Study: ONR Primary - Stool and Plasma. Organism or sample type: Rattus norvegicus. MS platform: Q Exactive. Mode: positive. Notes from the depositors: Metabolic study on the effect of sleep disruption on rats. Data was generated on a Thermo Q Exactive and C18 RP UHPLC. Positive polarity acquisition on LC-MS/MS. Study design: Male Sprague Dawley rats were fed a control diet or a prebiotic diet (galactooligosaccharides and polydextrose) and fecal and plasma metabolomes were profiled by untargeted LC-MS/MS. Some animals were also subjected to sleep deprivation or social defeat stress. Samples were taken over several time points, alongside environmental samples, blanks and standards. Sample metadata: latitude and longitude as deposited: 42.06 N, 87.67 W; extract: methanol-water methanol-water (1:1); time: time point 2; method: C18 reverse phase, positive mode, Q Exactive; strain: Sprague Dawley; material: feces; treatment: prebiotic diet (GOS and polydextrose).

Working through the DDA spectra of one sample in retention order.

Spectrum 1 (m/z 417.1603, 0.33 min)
57.0344 = 13% = C3H5O+ | 69.0342 = 89% = C4H5O+ | 81.0341 = 36% = C5H5O+ | 83.0496 = 28% = C5H7O+ | 85.0290 = 65% = C4H5O2+ | 87.0447 = 10% = C4H7O2+ | 97.0289 = 21% = C5H5O2+ | 99.0444 = 28% = C5H7O2+ | 103.0395 = 11% = C4H7O3+ | 109.0287 = 29% = C6H5O2+ | 111.0444 = 38% = C6H7O2+ | 127.0392 = 100% = C6H7O3+ | 129.0547 = 74% = C6H9O3+ | 147.0653 = 44% = C6H11O4+ | 165.0759 = 43% = C6H13O5+ | 183.0504 = 10% = C5H11O7+ | 183.0864 = 67% = C6H15O6+ | 199.0602 = 11% = C9H11O5+ | 207.0861 = 10% = C8H15O6+ | 220.0689 = 11% | 255.0715 = 18% = C8H15O9+ | 336.0981 = 9%
Result: C15H29O13+; most likely C15H28O13 as [M+H]+. No structure assigned. Estimated probability 0.97.

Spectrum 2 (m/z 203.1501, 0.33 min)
70.0658 = 63% = C4H8N+ | 71.0610 = 15% = C3H7N2+ | 72.0815 = 19% = C4H10N+ | 84.0450 = 19% = C4H6NO+ | 84.0814 = 26% = C5H10N+ | 88.0875 = 46% = C3H10N3+ | 100.0762 = 13% = C5H10NO+ | 114.0917 = 19% = C6H12NO+ | 115.0871 = 10% = C5H11N2O+ | 116.0709 = 75% = C5H10NO2+ | 126.0552 = 25% | 129.1024 = 11% = C6H13N2O+ | 130.0865 = 9% = C6H12NO2+ | 131.0190 = 12% | 138.0550 = 16% | 144.0656 = 11% | 158.1289 = 36% = C7H16N3O+ | 172.1081 = 10% = C7H14N3O2+ | 179.9909 = 12% | 183.0414 = 11% | 185.1652 = 9% | 203.1512 = 100% = C8H19N4O2+ precursor
Result: C8H19N4O2+; most likely C8H18N4O2 as [M+H]+. No structure assigned. Class: Carboxylic acids and derivatives. Estimated probability 0.90.
Candidates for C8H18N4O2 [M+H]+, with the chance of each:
  Symmetric dimethylarginine, CN=C(NC)NCCCC(N)C(=O)O 48%
  something else 52%

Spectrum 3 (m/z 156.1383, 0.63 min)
53.9396 = 3% | 54.9182 = 3% | 55.0552 = 4% = C4H7+ | 57.0707 = 10% = C4H9+ | 72.0814 = 18% = C4H10N+ | 72.9378 = 4% | 74.0972 = 5% = C4H12N+ | 84.0812 = 4% = C5H10N+ | 85.0654 = 22% = C5H9O+ | 86.0239 = 3% | 86.0971 = 21% = C5H12N+ | 91.0436 = 3% | 102.0917 = 7% = C5H12NO+ | 110.0602 = 3% | 110.0718 = 19% | 111.0193 = 10% | 112.0766 = 4% | 114.0917 = 12% = C6H12NO+ | 115.9642 = 6% | 133.9746 = 4% | 142.0545 = 3% | 156.1384 = 100% = C9H18NO+ precursor
Result: Composition C9H18NO+; not identified further. Estimated probability 1.00.

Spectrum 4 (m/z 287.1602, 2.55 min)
61.0403 = 7% | 67.0550 = 2% | 71.0500 = 2% | 81.0340 = 2% | 81.0704 = 2% | 85.0402 = 100% = C3H5N2O+ | 86.0966 = 2% | 93.0703 = 2% | 95.0864 = 2% | 99.0557 = 6% = C4H7N2O+ | 107.0494 = 2% | 121.1011 = 4% | 125.0959 = 3% | 139.1117 = 4% | 149.0954 = 2% | 163.1121 = 5% = C11H15O+ | 185.1170 = 7% = C10H17O3+ | 208.1337 = 6% = C12H18NO2+ | 209.1150 = 7% | 251.1388 = 17% = C13H19N2O3+ | 269.1491 = 14% = C13H21N2O4+ | 287.1602 = 69% = C13H23N2O5+ precursor
Result: C13H23N2O5+; most likely C13H22N2O5 as [M+H]+. No structure assigned. Estimated probability 0.82.
Candidates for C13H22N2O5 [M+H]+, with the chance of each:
  O=C(O)CCCCCCCC(C(=O)O)C1CNC(=O)N1 (in silico) 13%
  something else 87%

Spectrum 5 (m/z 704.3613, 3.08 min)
70.0659 = 30% = C4H8N+ | 84.0450 = 12% = C4H6NO+ | 86.0970 = 8% = C5H12N+ | 101.0713 = 16% = C4H9N2O+ | 102.0555 = 6% = C4H8NO2+ | 120.0810 = 100% = C8H10N+ | 121.0842 = 4% | 132.1020 = 7% = C6H14NO2+ | 155.0816 = 7% = C7H11N2O2+ | 165.1020 = 25% = C9H13N2O+ | 166.0496 = 4% | 173.0917 = 28% = C7H13N2O3+ | 201.0871 = 46% = C8H13N2O4+ | 209.0919 = 5% = C10H13N2O3+ | 229.1547 = 50% = C11H21N2O3+ | 230.1339 = 5% | 276.1342 = 43% = C14H18N3O3+ | 303.1334 = 5% | 348.1549 = 12% | 365.1837 = 7% | 444.6926 = 4% | 495.0692 = 5%
Result: C33H50N7O10+; most likely C33H49N7O10 as [M+H]+. No structure assigned. Class: Polypeptides. Estimated probability 0.96.
